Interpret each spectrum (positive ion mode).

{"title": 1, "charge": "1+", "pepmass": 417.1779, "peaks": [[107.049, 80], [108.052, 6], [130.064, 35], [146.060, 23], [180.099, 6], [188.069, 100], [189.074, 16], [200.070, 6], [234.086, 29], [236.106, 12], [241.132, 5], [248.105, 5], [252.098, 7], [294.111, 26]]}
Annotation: C25H25N2O4+; most likely C25H24N2O4 as [M+H]+. No structure assigned. RT = 4.2 min.
Peak formulas, by exact mass: 294.111 C18H16NO3+ | 248.105 C17H14NO+ | 241.132 C15H17N2O+ | 236.106 C16H14NO+ | 234.086 C13H14O4+• | 200.070 C12H10NO2+ | 188.069 C11H10NO2+ | 146.060 C9H8NO+ | 130.064 C9H8N+ | 107.049 C7H7O+

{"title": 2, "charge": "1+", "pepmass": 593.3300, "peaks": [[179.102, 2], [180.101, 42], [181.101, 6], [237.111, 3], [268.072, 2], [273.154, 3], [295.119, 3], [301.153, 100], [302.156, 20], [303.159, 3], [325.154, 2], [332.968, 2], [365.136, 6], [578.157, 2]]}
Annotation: C33H45N4O6+; most likely C33H44N4O6 as [M+H]+. No structure assigned. Likely class: Tetrapyrroles and derivatives. RT = 7.1 min.
Peak formulas, by exact mass: 365.136 C22H21O5+ | 301.153 C17H21N2O3+ | 180.101 C10H14NO2+
Ranked candidates for C33H44N4O6 [M+H]+: Urobilinogen, CCC1=C(C)C(Cc2[nH]c(Cc3[nH]c(CC4NC(=O)C(C)=C4CC)c(C)c3CCC(=O)O)c(CCC(=O)O)c2C)NC1=O 0.45 | none of these 0.55

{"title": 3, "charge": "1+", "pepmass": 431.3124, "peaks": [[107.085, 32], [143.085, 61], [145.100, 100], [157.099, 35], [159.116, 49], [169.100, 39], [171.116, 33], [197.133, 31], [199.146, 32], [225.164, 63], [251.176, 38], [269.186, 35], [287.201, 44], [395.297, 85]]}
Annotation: Ion formula C27H43O4+; adduct and structure open. Likely class: Steroids and steroid derivatives. RT = 6.0 min.
Peak formulas, by exact mass: 287.201 C19H27O2+ | 225.164 C17H21+ | 199.146 C15H19+ | 197.133 C15H17+ | 171.116 C13H15+ | 169.100 C13H13+ | 159.116 C12H15+ | 145.100 C11H13+ | 143.085 C11H11+ | 107.085 C8H11+
Ranked candidates: CC(CCCC(C)C1CCC2C3C(O)CC4CC(O)C(O)CC4(C)C3CC(O)C12C)C(=O)O as [M+H-2H2O]+ 0.13 | CC1=C(CCC(C)CO)OC2CC3C4CCC5CC(O)CCC5(C)C4CC(=O)C3(C)C12 as [M+H]+ 0.05 | none of these 0.82

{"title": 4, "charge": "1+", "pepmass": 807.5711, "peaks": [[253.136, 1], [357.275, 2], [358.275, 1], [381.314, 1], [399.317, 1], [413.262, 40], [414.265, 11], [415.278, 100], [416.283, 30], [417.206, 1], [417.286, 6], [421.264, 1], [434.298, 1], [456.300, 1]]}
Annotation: Ion formula C48H80NaO8+; adduct and structure open. Likely class: Steroids and steroid derivatives. RT = 5.9 min.
Peak formulas, by exact mass: 415.278 C24H40NaO4+ | 413.262 C24H38NaO4+

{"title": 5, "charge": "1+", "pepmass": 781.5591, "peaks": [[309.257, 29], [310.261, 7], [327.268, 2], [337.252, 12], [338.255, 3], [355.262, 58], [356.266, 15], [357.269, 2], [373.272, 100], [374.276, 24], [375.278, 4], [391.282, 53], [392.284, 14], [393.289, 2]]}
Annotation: Ion formula C48H77O8+; adduct and structure open. Likely class: Steroids and steroid derivatives. RT = 5.9 min.
Peak formulas, by exact mass: 391.282 C24H39O4+ | 373.272 C24H37O3+ | 355.262 C24H35O2+ | 337.252 C24H33O+ | 309.257 C23H33+

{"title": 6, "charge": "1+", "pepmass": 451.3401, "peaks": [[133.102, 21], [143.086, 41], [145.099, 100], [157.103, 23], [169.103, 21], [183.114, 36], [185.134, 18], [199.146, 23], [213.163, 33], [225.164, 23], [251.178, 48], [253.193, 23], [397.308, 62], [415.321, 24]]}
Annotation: Ion formula C27H47O5+; adduct and structure open. Likely class: Steroids and steroid derivatives. RT = 5.2 min.
Peak formulas, by exact mass: 415.321 C27H43O3+ (loss of 2 H2O) | 397.308 C27H41O2+ (loss of 3 H2O) | 225.164 C17H21+ | 213.163 C16H21+ | 199.146 C15H19+ | 145.099 C11H13+ | 143.086 C11H11+ | 133.102 C10H13+

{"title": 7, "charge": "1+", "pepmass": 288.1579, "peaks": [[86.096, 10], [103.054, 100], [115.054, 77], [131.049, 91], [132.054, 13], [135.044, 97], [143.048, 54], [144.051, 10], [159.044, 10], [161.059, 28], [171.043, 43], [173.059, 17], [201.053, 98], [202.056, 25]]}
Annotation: C17H22NO3+; most likely C17H21NO3 as [M+H]+. No structure assigned. Likely class: Benzodioxoles. RT = 5.8 min.
Peak formulas, by exact mass: 201.053 C12H9O3+ (loss of C5H13N) | 173.059 C11H9O2+ | 171.043 C11H7O2+ | 161.059 C10H9O2+ | 159.044 C10H7O2+ | 143.048 C10H7O+ | 135.044 C8H7O2+ | 131.049 C9H7O+ | 115.054 C9H7+ | 103.054 C8H7+ | 86.096 C5H12N+
Ranked candidates for C17H21NO3 [M+H]+: 5-(1,3-benzodioxol-5-yl)-1-piperidin-1-ylpent-4-en-1-one, O=C(CCC=Cc1ccc2c(c1)OCO2)N1CCCCC1 (in silico) 0.15 | none of these 0.85

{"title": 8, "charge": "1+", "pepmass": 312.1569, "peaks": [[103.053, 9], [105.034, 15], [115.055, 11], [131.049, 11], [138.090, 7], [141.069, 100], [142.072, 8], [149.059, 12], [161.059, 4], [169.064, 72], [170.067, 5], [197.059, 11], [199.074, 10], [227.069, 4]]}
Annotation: Ion formula C19H22NO3+; adduct and structure open. Likely class: Benzodioxoles. RT = 6.4 min.
Peak formulas, by exact mass: 199.074 C13H11O2+ | 197.059 C13H9O2+ | 169.064 C12H9O+ | 149.059 C9H9O2+ | 141.069 C11H9+ | 138.090 C8H12NO+ | 131.049 C9H7O+ | 105.034 C7H5O+ | 103.053 C8H7+

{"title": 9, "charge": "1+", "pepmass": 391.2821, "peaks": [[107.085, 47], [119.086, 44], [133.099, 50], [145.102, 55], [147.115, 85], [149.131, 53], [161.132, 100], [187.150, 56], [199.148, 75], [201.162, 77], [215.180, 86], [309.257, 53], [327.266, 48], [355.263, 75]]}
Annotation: [M+H]+ of 12-Ketolithocholic acid (C24H38O4); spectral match. CC(CCC(=O)O)C1CCC2C3CCC4CC(O)CCC4(C)C3CC(=O)C12C. Class: Lipids and lipid-like molecules > Steroids and steroid derivatives. RT = 5.7 min.
Peak formulas, by exact mass: 355.263 C24H35O2+ (loss of 2 H2O) | 327.266 C23H35O+ (loss of CH2O2 + H2O) | 309.257 C23H33+ (loss of CH6O4) | 215.180 C16H23+ | 201.162 C15H21+ | 199.148 C15H19+ | 161.132 C12H17+ | 149.131 C11H17+ | 147.115 C11H15+ | 133.099 C10H13+ | 119.086 C9H11+ | 107.085 C8H11+

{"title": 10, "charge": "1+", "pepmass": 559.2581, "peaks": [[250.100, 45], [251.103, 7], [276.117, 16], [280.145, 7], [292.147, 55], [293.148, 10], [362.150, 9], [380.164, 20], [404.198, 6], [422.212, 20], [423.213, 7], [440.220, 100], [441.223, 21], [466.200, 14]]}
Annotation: C33H36FN2O5+; most likely C33H35FN2O5 as [M+H]+. No structure assigned. Likely class: Pyrroles. RT = 6.1 min.
Peak formulas, by exact mass: 292.147 C20H19FN+ | 276.117 C19H15FN+ | 250.100 C17H13FN+

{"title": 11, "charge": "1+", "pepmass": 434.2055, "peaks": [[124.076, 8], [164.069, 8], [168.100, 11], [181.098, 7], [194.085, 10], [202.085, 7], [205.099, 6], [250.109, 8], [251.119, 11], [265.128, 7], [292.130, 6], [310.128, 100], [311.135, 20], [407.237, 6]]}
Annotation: Ion formula C25H28N3O4+; adduct and structure open. This ion alone may not settle the call. RT = 4.2 min.
Peak formulas, by exact mass: 310.128 C18H18N2O3+• | 205.099 C16H13+ | 202.085 C12H12NO2+ | 168.100 C9H14NO2+ | 164.069 C9H10NO2+ | 124.076 C7H10NO+

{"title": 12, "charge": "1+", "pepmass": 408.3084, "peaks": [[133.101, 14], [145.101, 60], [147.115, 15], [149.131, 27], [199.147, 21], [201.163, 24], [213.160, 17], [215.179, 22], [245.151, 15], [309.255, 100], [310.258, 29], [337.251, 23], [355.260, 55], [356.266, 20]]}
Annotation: Level 3: C24H38O4 | [M+NH4]+ | 12-Ketolithocholic acid or isomer | CC(CCC(=O)O)C1CCC2C3CCC4CC(O)CCC4(C)C3CC(=O)C12C. Class: Steroids and steroid derivatives. RT = 6.0 min.
Peak formulas, by exact mass: 355.260 C24H35O2+ (loss of 2 H2O + NH3) | 337.251 C24H33O+ (loss of H9NO3) | 309.255 C23H33+ (loss of CH9NO4) | 215.179 C16H23+ | 201.163 C15H21+ | 199.147 C15H19+ | 149.131 C11H17+ | 147.115 C11H15+ | 145.101 C11H13+ | 133.101 C10H13+

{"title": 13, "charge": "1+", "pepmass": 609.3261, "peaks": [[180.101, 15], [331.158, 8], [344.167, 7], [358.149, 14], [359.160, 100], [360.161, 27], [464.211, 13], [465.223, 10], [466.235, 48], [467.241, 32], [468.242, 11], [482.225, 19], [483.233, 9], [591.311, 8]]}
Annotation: C33H45N4O7+; most likely C33H44N4O7 as [M+H]+. No structure assigned. Likely class: Tetrapyrroles and derivatives. RT = 4.2 min.
Peak formulas, by exact mass: 591.311 C33H43N4O6+ (loss of H2O) | 483.233 C28H35O7+ | 482.225 C26H32N3O6+ | 467.241 C28H35O6+ | 465.223 C28H33O6+ | 359.160 C19H23N2O5+ | 344.167 C16H26NO7+ | 331.158 C13H23N4O6+ | 180.101 C10H14NO2+

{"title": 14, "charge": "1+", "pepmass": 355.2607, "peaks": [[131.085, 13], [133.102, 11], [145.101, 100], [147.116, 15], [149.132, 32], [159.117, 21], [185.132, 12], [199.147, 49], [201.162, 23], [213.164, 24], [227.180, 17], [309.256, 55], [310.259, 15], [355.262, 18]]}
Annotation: Ion formula C24H35O2+; adduct and structure open. Likely class: Steroids and steroid derivatives. Co-elutes with scan 12, which gives this ion as a fragment: possibly formed in the source. RT = 6.0 min.
Peak formulas, by exact mass: 355.262 C24H35O2+ (precursor) | 309.256 C23H33+ (loss of CH2O2) | 227.180 C17H23+ | 213.164 C16H21+ | 201.162 C15H21+ | 199.147 C15H19+ | 185.132 C14H17+ | 159.117 C12H15+ | 149.132 C11H17+ | 147.116 C11H15+ | 145.101 C11H13+ | 131.085 C10H11+

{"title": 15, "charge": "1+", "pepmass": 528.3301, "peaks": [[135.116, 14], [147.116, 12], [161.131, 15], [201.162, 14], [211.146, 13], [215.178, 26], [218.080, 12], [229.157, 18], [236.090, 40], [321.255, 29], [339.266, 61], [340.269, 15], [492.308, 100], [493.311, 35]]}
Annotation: Ion formula C31H46NO6+; adduct and structure open. Likely class: Steroids and steroid derivatives. RT = 6.5 min.
Peak formulas, by exact mass: 492.308 C31H42NO4+ (loss of 2 H2O) | 339.266 C24H35O+ | 321.255 C24H33+ | 236.090 C12H14NO4+ | 229.157 C16H21O+ | 218.080 C12H12NO3+ | 215.178 C16H23+ | 211.146 C16H19+ | 201.162 C15H21+ | 161.131 C12H17+ | 147.116 C11H15+ | 135.116 C10H15+

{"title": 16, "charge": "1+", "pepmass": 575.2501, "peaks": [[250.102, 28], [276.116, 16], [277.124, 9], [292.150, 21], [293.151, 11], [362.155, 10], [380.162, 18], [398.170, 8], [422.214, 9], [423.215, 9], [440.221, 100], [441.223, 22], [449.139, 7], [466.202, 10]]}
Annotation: [M+H]+ of C33H35FN2O6. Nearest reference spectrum para-Hydroxyatorvastatin, CC(C)c1c(C(=O)Nc2ccc(O)cc2)c(-c2ccccc2)c(-c2ccc(F)cc2)n1CCC(O)CC(O)CC(=O)O; the fit is partial, so an isomer is as likely. Alternative with the same formula: ortho-Hydroxyatorvastatin (CC(C)c1c(C(=O)Nc2ccccc2O)c(-c2ccccc2)c(-c2ccc(F)cc2)n1CCC(O)CC(O)CC(=O)O). RT = 5.3 min.
Peak formulas, by exact mass: 292.150 C20H19FN+ | 276.116 C19H15FN+ | 250.102 C17H13FN+

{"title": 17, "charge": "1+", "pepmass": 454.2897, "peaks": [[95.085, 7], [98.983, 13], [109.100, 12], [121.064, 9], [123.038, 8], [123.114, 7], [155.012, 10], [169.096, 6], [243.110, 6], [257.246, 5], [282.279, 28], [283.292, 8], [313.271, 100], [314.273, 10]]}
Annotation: lysophosphatidylethanolamine; LPE 16:0; C21H44NO7P; [M+H]+. RT = 6.7 min.
Peak formulas, by exact mass: 313.271 C19H37O3+ | 282.279 C18H36NO+ | 257.246 C16H33O2+ | 121.064 C8H9O+ | 109.100 C8H13+ | 98.983 H4O4P+ | 95.085 C7H11+

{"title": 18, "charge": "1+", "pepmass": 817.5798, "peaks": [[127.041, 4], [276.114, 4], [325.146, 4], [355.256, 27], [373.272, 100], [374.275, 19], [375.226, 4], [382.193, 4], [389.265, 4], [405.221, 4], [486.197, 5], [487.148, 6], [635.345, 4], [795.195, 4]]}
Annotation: Ion formula C48H81O10+; adduct and structure open. RT = 4.9 min.
Peak formulas, by exact mass: 405.221 C30H29O+ | 389.265 C24H37O4+ | 373.272 C24H37O3+

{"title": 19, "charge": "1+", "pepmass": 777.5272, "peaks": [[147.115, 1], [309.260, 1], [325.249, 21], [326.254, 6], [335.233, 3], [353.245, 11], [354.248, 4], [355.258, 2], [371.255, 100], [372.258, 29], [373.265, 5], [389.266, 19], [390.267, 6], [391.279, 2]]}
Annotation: Ion formula C48H73O8+; adduct and structure open. Likely class: Steroids and steroid derivatives. RT = 6.1 min.
Peak formulas, by exact mass: 389.266 C24H37O4+ | 371.255 C24H35O3+ | 353.245 C24H33O2+ | 325.249 C23H33O+

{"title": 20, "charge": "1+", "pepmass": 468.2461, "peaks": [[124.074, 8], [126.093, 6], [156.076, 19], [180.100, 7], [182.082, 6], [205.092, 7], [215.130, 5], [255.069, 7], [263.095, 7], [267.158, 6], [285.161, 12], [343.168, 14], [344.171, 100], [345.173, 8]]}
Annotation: Ion formula C26H34N3O5+; adduct and structure open. May be an in-source fragment. RT = 4.2 min.
Peak formulas, by exact mass: 344.171 C19H24N2O4+• | 343.168 C24H23O2+ | 285.161 C22H21+ | 267.158 C15H23O4+ | 180.100 C10H14NO2+ | 156.076 C6H10N3O2+

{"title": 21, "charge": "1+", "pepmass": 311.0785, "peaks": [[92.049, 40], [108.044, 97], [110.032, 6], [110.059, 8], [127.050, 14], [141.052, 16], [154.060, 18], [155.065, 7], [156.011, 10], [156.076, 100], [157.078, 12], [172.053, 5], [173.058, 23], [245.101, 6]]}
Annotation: Level 3: C12H14N4O4S | [M+H]+ | Sulfadimethoxine or isomer | COc1cc(NS(=O)(=O)c2ccc(N)cc2)nc(OC)n1 The isomer Sulfadoxine (COc1ncnc(NS(=O)(=O)c2ccc(N)cc2)c1OC) fits about as well. (Benzene and substituted derivatives). RT = 4.3 min.
Peak formulas, by exact mass: 245.101 C12H13N4O2+ (loss of H2O2S) | 156.076 C6H10N3O2+ | 156.011 C6H6NO2S+ | 154.060 C6H8N3O2+ | 141.052 C5H7N3O2+• | 127.050 C5H7N2O2+ | 110.059 C6H8NO+ | 108.044 C6H6NO+ | 92.049 C6H6N+

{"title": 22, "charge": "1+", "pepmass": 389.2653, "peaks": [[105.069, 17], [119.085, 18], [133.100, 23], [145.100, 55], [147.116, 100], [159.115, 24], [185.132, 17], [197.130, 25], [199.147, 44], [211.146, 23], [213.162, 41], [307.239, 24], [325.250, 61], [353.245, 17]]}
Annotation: Ion formula C24H37O4+; adduct and structure open. Likely class: Steroids and steroid derivatives. RT = 6.1 min.
Peak formulas, by exact mass: 353.245 C24H33O2+ (loss of 2 H2O) | 325.250 C23H33O+ (loss of CH2O2 + H2O) | 307.239 C23H31+ (loss of CH6O4) | 213.162 C16H21+ | 211.146 C16H19+ | 199.147 C15H19+ | 197.130 C15H17+ | 185.132 C14H17+ | 159.115 C12H15+ | 147.116 C11H15+ | 145.100 C11H13+ | 133.100 C10H13+ | 119.085 C9H11+ | 105.069 C8H9+

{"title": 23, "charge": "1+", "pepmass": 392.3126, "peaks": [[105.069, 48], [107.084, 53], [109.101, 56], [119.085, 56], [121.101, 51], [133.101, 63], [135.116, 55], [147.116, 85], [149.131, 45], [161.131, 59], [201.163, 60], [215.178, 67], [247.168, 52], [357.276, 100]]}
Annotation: Ion formula C24H42NO3+; adduct and structure open. Likely class: Steroids and steroid derivatives. RT = 5.2 min.
Peak formulas, by exact mass: 357.276 C24H37O2+ (loss of H2O + NH3) | 247.168 C16H23O2+ | 215.178 C16H23+ | 201.163 C15H21+ | 161.131 C12H17+ | 149.131 C11H17+ | 147.116 C11H15+ | 135.116 C10H15+ | 133.101 C10H13+ | 121.101 C9H13+ | 119.085 C9H11+ | 109.101 C8H13+ | 107.084 C8H11+ | 105.069 C8H9+

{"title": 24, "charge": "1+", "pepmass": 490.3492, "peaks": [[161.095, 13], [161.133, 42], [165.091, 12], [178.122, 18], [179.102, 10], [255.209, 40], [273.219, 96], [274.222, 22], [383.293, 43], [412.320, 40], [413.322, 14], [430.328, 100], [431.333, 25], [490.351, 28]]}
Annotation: C29H48NO5+; most likely C29H47NO5 as [M+H]+. No structure assigned. Likely class: Steroids and steroid derivatives. RT = 5.0 min.
Peak formulas, by exact mass: 490.351 C29H48NO5+ (precursor) | 430.328 C27H44NO3+ (loss of C2H4O2) | 412.320 C27H42NO2+ (loss of C2H6O3) | 383.293 C26H39O2+ | 273.219 C19H29O+ | 255.209 C19H27+ | 178.122 C11H16NO+ | 165.091 C10H13O2+ | 161.133 C12H17+ | 161.095 C11H13O+
Ranked candidates for C29H47NO5 [M+H]+: CC(=O)OC1CC(CO)CNC12OC1CC3C4CCC5CC(O)CCC5(C)C4CCC3(C)C1C2C (in silico) 0.15 | CC(=O)OC1CCC2(C)C(CCC3C2CCC2(C)C3CC3OC4(NCC(CO)CC4O)C(C)C32)C1 (in silico) 0.03 | none of these 0.82

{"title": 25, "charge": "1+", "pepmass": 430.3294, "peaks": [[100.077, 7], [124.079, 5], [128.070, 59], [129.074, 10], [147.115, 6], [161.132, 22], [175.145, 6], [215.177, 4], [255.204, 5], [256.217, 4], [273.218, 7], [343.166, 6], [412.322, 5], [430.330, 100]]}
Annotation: Ion formula C27H44NO3+; adduct and structure open. RT = 4.5 min.
Peak formulas, by exact mass: 430.330 C27H44NO3+ (precursor) | 273.218 C19H29O+ | 215.177 C16H23+ | 161.132 C12H17+ | 147.115 C11H15+ | 128.070 C6H10NO2+

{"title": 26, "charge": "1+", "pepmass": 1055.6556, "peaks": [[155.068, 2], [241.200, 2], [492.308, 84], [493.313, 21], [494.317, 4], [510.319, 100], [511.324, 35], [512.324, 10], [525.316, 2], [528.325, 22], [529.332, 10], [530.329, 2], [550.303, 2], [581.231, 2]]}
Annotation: Ion formula C62H91N2O12+; adduct and structure open. RT = 6.1 min.
Peak formulas, by exact mass: 510.319 C31H44NO5+ | 492.308 C31H42NO4+

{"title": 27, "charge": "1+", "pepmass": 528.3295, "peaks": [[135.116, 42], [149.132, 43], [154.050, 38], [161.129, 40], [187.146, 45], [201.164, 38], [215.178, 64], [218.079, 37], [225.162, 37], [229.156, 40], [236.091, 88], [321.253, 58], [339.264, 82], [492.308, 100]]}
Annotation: C31H46NO6+; most likely C31H45NO6 as [M+H]+. No structure assigned. Likely class: Steroids and steroid derivatives. RT = 6.1 min.
Peak formulas, by exact mass: 492.308 C31H42NO4+ (loss of 2 H2O) | 339.264 C24H35O+ | 236.091 C12H14NO4+ | 229.156 C16H21O+ | 225.162 C17H21+ | 218.079 C12H12NO3+ | 215.178 C16H23+ | 201.164 C15H21+ | 187.146 C14H19+ | 154.050 C7H8NO3+ | 149.132 C11H17+ | 135.116 C10H15+
Ranked candidates for C31H45NO6 [M+H]+: CC(CCC(=O)Nc1ccc(O)c(C(=O)O)c1)C1CCC2C3CCC4CC(O)CCC4(C)C3CC(O)C12C (in silico) 0.18 | CC(CCC(=O)Nc1ccc(O)c(C(=O)O)c1)C1CCC2C3C(O)CC4CC(O)CCC4(C)C3CCC12C 0.06 | none of these 0.76

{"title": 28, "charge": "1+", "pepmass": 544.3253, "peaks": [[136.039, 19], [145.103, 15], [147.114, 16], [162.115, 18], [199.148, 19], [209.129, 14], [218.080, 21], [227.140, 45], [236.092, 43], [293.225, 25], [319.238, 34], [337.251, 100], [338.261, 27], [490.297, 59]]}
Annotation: C31H46NO7+; most likely C31H45NO7 as [M+H]+. No structure assigned. Likely class: Steroids and steroid derivatives. RT = 5.7 min.
Peak formulas, by exact mass: 338.261 C24H34O+• | 337.251 C24H33O+ | 293.225 C22H29+ | 236.092 C12H14NO4+ | 218.080 C12H12NO3+ | 199.148 C15H19+ | 136.039 C7H6NO2+
Ranked candidates for C31H45NO7 [M+H]+: CC(CCC(=O)Nc1ccc(O)c(C(=O)O)c1)C1CCC2C3C(O)CC4CC(O)CCC4(C)C3CC(O)C12C (in silico) 0.19 | none of these 0.81

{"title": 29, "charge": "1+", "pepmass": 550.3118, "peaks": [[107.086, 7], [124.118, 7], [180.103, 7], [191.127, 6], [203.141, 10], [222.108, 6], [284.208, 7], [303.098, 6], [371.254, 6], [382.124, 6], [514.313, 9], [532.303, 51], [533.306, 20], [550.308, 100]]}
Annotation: C31H45NNaO6+; most likely C31H45NO6 as [M+Na]+. No structure assigned. Likely class: Steroids and steroid derivatives. This ion alone may not settle the call. RT = 6.1 min.
Peak formulas, by exact mass: 550.308 C31H45NNaO6+ (precursor) | 532.303 C31H43NNaO5+ (loss of H2O) | 382.124 C19H21NNaO6+ | 303.098 C18H16NaO3+ | 284.208 C18H29NaO+• | 222.108 C10H17NNaO3+ | 191.127 C9H19O4+

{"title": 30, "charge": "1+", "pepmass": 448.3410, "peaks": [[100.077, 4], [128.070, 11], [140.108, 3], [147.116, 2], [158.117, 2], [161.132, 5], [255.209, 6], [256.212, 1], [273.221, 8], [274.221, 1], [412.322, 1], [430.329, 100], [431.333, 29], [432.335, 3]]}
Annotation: Ion formula C27H46NO4+; adduct and structure open. Likely class: Steroids and steroid derivatives. RT = 4.4 min.
Peak formulas, by exact mass: 430.329 C27H44NO3+ (loss of H2O) | 273.221 C19H29O+ | 255.209 C19H27+ | 161.132 C12H17+ | 128.070 C6H10NO2+

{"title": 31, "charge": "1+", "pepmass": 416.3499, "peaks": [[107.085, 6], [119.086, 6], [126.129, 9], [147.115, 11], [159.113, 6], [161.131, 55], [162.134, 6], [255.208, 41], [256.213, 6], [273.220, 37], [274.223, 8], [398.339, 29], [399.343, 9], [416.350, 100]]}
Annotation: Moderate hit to Tomatidine, CC1CCC2(NC1)OC1CC3C4CCC5CC(O)CCC5(C)C4CCC3(C)C1C2C; C27H45NO2 as [M+H]+. The formula is firmer than the structure. Belongs to Lipids and lipid-like molecules > Steroids and steroid derivatives. RT = 5.4 min.
Peak formulas, by exact mass: 416.350 C27H46NO2+ (precursor) | 398.339 C27H44NO+ (loss of H2O) | 273.220 C19H29O+ | 255.208 C19H27+ | 161.131 C12H17+ | 107.085 C8H11+

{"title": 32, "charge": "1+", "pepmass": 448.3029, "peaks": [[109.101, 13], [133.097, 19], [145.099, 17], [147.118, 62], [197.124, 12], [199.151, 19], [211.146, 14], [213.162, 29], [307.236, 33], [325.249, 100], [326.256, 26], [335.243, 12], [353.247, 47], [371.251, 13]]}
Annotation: Ion formula C26H42NO5+; adduct and structure open. Likely class: Steroids and steroid derivatives. RT = 6.1 min.
Peak formulas, by exact mass: 353.247 C24H33O2+ (loss of C2H9NO3) | 335.243 C20H33NO3+• | 325.249 C23H33O+ | 213.162 C16H21+ | 211.146 C16H19+ | 109.101 C8H13+

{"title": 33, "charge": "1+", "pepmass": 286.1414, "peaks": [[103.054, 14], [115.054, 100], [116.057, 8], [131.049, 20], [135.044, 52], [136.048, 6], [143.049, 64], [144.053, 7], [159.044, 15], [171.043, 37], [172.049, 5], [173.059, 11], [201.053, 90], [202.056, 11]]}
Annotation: Piperine, C17H19NO3, [M+H]+, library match (level 2). SMILES O=C(C=CC=Cc1ccc2c(c1)OCO2)N1CCCCC1. Compound class: Alkaloids and derivatives. RT = 5.9 min.
Peak formulas, by exact mass: 201.053 C12H9O3+ (*C(=O)C=CC=Cc1ccc2c(c1)OCO2) | 173.059 C11H9O2+ (*C=CC=Cc1ccc2c(c1)OCO2) | 171.043 C11H7O2+ | 159.044 C10H7O2+ | 143.049 C10H7O+ | 135.044 C8H7O2+ | 131.049 C9H7O+ | 115.054 C9H7+ | 103.054 C8H7+

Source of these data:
The study covers: Homo sapiens, Bacteria
Acquired on: Orbitrap Fusion
Preparation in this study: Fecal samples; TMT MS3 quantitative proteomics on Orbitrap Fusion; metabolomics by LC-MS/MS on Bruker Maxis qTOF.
Dataset: UC Severity Multiomics MSV000082094
